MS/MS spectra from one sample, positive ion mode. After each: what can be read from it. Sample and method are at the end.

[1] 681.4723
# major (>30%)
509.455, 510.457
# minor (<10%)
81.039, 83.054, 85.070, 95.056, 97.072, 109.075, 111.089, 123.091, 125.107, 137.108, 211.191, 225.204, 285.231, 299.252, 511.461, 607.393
Best ion formula, uncertain: C35H70O10P+. It comes off at 7.0 min.
Assigned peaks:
509.455 C32H61O4+ loss of C3H9O6P

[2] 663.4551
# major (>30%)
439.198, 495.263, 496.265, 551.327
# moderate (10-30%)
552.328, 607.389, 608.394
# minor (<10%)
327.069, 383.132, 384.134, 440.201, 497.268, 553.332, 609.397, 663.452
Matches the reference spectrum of Tris(2,4-di-tert-butylphenyl)phosphate. Formula C42H63O4P, ion [M+H]+, structure C(C)(C)(C)c1cc(C(C)(C)C)ccc1OP(=O)(Oc1ccc(C(C)(C)C)cc1C(C)(C)C)Oc1ccc(C(C)(C)C)cc1C(C)(C)C. Class: Organic phosphoric acids and derivatives. It comes off at 8.3 min.
Assigned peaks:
663.452 C42H64O4P+ precursor
607.389 C38H56O4P+ loss of C4H8
551.327 C34H48O4P+ loss of C8H16

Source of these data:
Sample origin: Staphylococcus sp.
Mass spectrometer: impact HD
This injection: extract: SPE HLB, 100% MeOH elution; setting: human skin isolate; medium: TSB; material: culture extract of skin isolate
Data set: Human Skin Microbiome Isolates
